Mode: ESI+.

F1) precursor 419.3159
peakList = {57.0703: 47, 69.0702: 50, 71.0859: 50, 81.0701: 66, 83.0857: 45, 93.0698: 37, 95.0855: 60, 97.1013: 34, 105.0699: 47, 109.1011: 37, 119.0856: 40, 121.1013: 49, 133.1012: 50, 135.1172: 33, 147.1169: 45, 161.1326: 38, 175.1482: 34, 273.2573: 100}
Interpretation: Tentative composition C26H43O4+. Estimated probability 0.63. tR 7.7 min.
Peaks: 57.0703 C4H9+; 69.0702 C5H9+; 71.0859 C5H11+; 81.0701 C6H9+; 83.0857 C6H11+; 93.0698 C7H9+; 95.0855 C7H11+; 97.1013 C7H13+; 105.0699 C8H9+; 109.1011 C8H13+; 119.0856 C9H11+; 121.1013 C9H13+; 133.1012 C10H13+; 135.1172 C10H15+; 147.1169 C11H15+; 161.1326 C12H17+; 175.1482 C13H19+; 273.2573 C20H33+

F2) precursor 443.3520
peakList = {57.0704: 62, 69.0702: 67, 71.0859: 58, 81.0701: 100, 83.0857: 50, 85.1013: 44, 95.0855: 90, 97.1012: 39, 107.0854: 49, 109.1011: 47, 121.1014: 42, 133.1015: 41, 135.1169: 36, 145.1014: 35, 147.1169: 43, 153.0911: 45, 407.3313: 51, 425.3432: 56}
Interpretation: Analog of Ergosterol peroxide (CC(C)C(C)C=CC(C)C1CCC2C1(C)CCC1C23C=CC2(CC(O)CCC12C)OO3); mass difference +14.0157, +CH2. Ion C29H47O3+, neutral C29H46O3. The scaffold is a hypothesis. tR 7.7 min.
Peaks: 57.0704 C4H9+; 69.0702 C5H9+; 71.0859 C5H11+; 81.0701 C6H9+; 83.0857 C6H11+; 95.0855 C7H11+; 97.1012 C7H13+; 107.0854 C8H11+; 109.1011 C8H13+; 121.1014 C9H13+; 133.1015 C10H13+; 135.1169 C10H15+; 145.1014 C11H13+; 147.1169 C11H15+; 407.3313 C29H43O+ loss of 2 H2O; 425.3432 C29H45O2+ loss of H2O

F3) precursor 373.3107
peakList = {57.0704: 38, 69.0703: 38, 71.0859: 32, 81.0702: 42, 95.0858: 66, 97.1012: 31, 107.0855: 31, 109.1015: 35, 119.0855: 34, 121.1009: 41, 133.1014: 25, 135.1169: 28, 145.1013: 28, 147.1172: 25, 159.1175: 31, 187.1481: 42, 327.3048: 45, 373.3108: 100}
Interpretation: Tentative composition C25H41O2+. Estimated probability 0.77. tR 7.5 min.
Peaks: 57.0704 C4H9+; 69.0703 C5H9+; 71.0859 C5H11+; 81.0702 C6H9+; 95.0858 C7H11+; 97.1012 C7H13+; 107.0855 C8H11+; 109.1015 C8H13+; 119.0855 C9H11+; 121.1009 C9H13+; 133.1014 C10H13+; 135.1169 C10H15+; 145.1013 C11H13+; 147.1172 C11H15+; 159.1175 C12H15+; 187.1481 C14H19+; 327.3048 C24H39+ loss of CH2O2; 373.3108 precursor

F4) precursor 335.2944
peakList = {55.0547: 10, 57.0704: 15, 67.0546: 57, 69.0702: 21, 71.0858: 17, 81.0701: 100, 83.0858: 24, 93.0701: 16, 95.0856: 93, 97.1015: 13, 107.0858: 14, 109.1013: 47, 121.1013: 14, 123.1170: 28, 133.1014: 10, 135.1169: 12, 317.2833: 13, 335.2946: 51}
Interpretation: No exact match. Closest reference: FA 20:2;O ([M+H-H2O]+ 307.2632), shifted by +28.0313 (+C2H4). Ion formula C22H39O2+. Suggests C2H4 more (chain two carbons longer, or two methyls). tR 7.5 min.
Peaks: 55.0547 C4H7+; 57.0704 C4H9+; 67.0546 C5H7+; 69.0702 C5H9+; 71.0858 C5H11+; 81.0701 C6H9+; 83.0858 C6H11+; 93.0701 C7H9+; 95.0856 C7H11+; 97.1015 C7H13+; 107.0858 C8H11+; 109.1013 C8H13+; 121.1013 C9H13+; 123.1170 C9H15+; 133.1014 C10H13+; 135.1169 C10H15+; 317.2833 C22H37O+ loss of H2O; 335.2946 precursor

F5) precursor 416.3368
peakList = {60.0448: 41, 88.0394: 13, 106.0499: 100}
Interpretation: Likely formula C23H45NO5 ([M+H]+, ion C23H46NO5+). Estimated probability 0.99. tR 7.2 min.
Ranked candidates for C23H45NO5 [M+H]+: CCCCCCCCCCCCCCCCCCC(O)C(=O)NC(CO)C(=O)O (in silico): 19%; CCCCCCCCCCCCCCCCCC(O)CC(=O)NC(CO)C(=O)O (in silico): 5%; not listed: 76%
Peaks: 60.0448 C2H6NO+; 88.0394 C3H6NO2+; 106.0499 C3H8NO3+

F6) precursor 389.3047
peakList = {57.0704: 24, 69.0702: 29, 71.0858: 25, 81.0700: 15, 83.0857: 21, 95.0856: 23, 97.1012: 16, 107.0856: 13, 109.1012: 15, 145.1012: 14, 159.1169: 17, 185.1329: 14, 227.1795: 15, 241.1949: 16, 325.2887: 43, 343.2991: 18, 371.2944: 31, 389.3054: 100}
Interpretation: The ion is C25H41O3+. Estimated probability 1.00. tR 7.2 min.
Peaks: 57.0704 C4H9+; 69.0702 C5H9+; 71.0858 C5H11+; 81.0700 C6H9+; 83.0857 C6H11+; 95.0856 C7H11+; 97.1012 C7H13+; 107.0856 C8H11+; 109.1012 C8H13+; 145.1012 C11H13+; 159.1169 C12H15+; 185.1329 C14H17+; 227.1795 C17H23+; 241.1949 C18H25+; 325.2887 C24H37+ loss of CH2O2 + H2O; 343.2991 C24H39O+ loss of CH2O2; 371.2944 C25H39O2+ loss of H2O; 389.3054 precursor

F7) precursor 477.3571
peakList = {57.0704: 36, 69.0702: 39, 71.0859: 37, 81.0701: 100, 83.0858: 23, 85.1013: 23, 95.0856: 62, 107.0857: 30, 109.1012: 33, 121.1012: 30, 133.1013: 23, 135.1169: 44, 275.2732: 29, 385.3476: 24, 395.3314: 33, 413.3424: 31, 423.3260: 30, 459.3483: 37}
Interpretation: Likely formula C29H48O5 ([M+H]+, ion C29H49O5+). Estimated probability 0.75. tR 7.3 min.
Peaks: 57.0704 C4H9+; 69.0702 C5H9+; 71.0859 C5H11+; 81.0701 C6H9+; 83.0858 C6H11+; 85.1013 C6H13+; 95.0856 C7H11+; 107.0857 C8H11+; 109.1012 C8H13+; 121.1012 C9H13+; 133.1013 C10H13+; 135.1169 C10H15+; 275.2732 C20H35+; 385.3476 C27H45O+ loss of C2H4O4; 395.3314 C28H43O+ loss of CH6O4; 413.3424 C28H45O2+ loss of CH2O2 + H2O; 423.3260 C29H43O2+ loss of 3 H2O; 459.3483 C29H47O4+ loss of H2O

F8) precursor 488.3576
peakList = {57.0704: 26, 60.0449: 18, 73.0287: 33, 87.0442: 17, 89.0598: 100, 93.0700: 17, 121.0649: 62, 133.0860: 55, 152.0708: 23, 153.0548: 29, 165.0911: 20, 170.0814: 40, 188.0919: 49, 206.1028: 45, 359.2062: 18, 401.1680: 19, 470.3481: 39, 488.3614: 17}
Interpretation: Tentative composition C26H50NO7+. Estimated probability 0.82. tR 6.5 min.
Peaks: 57.0704 C4H9+; 60.0449 C2H6NO+; 73.0287 C3H5O2+; 87.0442 C4H7O2+; 93.0700 C7H9+; 121.0649 C8H9O+; 152.0708 C8H10NO2+; 153.0548 C8H9O3+; 165.0911 C10H13O2+; 170.0814 C8H12NO3+; 188.0919 C8H14NO4+; 206.1028 C8H16NO5+; 359.2062 C18H31O7+; 470.3481 C26H48NO6+ loss of H2O; 488.3614 precursor

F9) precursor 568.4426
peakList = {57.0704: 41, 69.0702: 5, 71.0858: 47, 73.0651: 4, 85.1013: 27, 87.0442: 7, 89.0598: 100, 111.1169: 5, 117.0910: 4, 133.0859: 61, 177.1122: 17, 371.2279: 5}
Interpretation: Likely formula C29H58O9 ([M+NH4]+, ion C29H62NO9+). Estimated probability 0.97. tR 7.0 min.
Ranked candidates for C29H58O9 [M+NH4]+: CCCCCCCCCCCCCOCCOCCOCCOCCOCCOCCOCCC(=O)OC: 11%; CCCCCCCCCCCCOCCOCCOCCOCCOCCOCCOCCC(=O)OCC: 9%; CCCCCCCCCCCCCCOCCOCCOCCOCCOCCOCCOCCC(=O)O (in silico): 4%; not listed: 76%
Peaks: 57.0704 C4H9+; 69.0702 C5H9+; 71.0858 C5H11+; 73.0651 C4H9O+; 85.1013 C6H13+; 87.0442 C4H7O2+; 89.0598 C4H9O2+; 111.1169 C8H15+; 117.0910 C6H13O2+; 133.0859 C6H13O3+; 177.1122 C8H17O4+; 371.2279 C16H35O9+

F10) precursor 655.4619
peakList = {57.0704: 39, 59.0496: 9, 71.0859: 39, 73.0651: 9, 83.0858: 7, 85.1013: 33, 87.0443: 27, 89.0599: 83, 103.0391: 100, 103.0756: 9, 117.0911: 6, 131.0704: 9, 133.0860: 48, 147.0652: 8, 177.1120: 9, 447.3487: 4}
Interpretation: Likely formula C33H66O12 ([M+H]+, ion C33H67O12+). Estimated probability 0.98. tR 7.3 min.
Ranked candidates for C33H66O12 [M+H]+: CCCCCCCCCCCCCOCCOCCOCCOCCOCCOCCOCCOCCOCCOCC(=O)O: 18%; not listed: 82%
Peaks: 57.0704 C4H9+; 59.0496 C3H7O+; 71.0859 C5H11+; 73.0651 C4H9O+; 83.0858 C6H11+; 85.1013 C6H13+; 87.0443 C4H7O2+; 89.0599 C4H9O2+; 103.0391 C4H7O3+; 103.0756 C5H11O2+; 117.0911 C6H13O2+; 131.0704 C6H11O3+; 133.0860 C6H13O3+; 147.0652 C6H11O4+; 177.1120 C8H17O4+

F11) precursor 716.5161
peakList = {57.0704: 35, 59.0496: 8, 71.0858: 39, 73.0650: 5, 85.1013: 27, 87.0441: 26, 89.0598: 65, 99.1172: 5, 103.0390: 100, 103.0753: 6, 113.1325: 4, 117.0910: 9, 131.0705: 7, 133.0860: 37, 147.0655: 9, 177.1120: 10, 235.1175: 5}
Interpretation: Likely formula C35H70O13 ([M+NH4]+, ion C35H74NO13+). Estimated probability 0.93. tR 7.2 min.
Ranked candidates for C35H70O13 [M+NH4]+: CCCCCCCCCCCCCOCCOCCOCCOCCOCCOCCOCCOCCOCCOCCOCC(=O)O: 49%; not listed: 51%
Peaks: 57.0704 C4H9+; 59.0496 C3H7O+; 71.0858 C5H11+; 73.0650 C4H9O+; 85.1013 C6H13+; 87.0441 C4H7O2+; 89.0598 C4H9O2+; 99.1172 C7H15+; 103.0390 C4H7O3+; 103.0753 C5H11O2+; 113.1325 C8H17+; 117.0910 C6H13O2+; 131.0705 C6H11O3+; 133.0860 C6H13O3+; 147.0655 C6H11O4+; 177.1120 C8H17O4+; 235.1175 C10H19O6+

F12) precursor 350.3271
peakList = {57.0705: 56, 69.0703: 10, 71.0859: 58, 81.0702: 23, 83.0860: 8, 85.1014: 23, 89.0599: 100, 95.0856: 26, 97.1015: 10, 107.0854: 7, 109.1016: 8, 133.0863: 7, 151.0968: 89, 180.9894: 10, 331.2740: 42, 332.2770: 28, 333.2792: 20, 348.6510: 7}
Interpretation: Likely formula C19H40O4 ([M+NH4]+, ion C19H44NO4+). Class: Organooxygen compounds. Estimated probability 0.91. tR 7.3 min.
Ranked candidates for C19H40O4 [M+NH4]+: 2-[2-(2-tridecoxyethoxy)ethoxy]ethanol, CCCCCCCCCCCCCOCCOCCOCCO: 44%; 2-[2-[2-(11-methyldodecoxy)ethoxy]ethoxy]ethanol, CC(C)CCCCCCCCCCOCCOCCOCCO: 4%; not listed: 52%
Peaks: 57.0705 C4H9+; 69.0703 C5H9+; 71.0859 C5H11+; 81.0702 C6H9+; 83.0860 C6H11+; 85.1014 C6H13+; 95.0856 C7H11+; 97.1015 C7H13+; 107.0854 C8H11+; 109.1016 C8H13+; 151.0968 C6H15O4+

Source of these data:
MS platform: Q Exactive
Study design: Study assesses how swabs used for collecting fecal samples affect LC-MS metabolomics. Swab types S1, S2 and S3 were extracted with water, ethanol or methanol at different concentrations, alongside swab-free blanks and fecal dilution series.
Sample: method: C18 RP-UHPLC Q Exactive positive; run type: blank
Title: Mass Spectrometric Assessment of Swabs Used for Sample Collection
Keywords: Swab, metabolomics, GNPS, feces
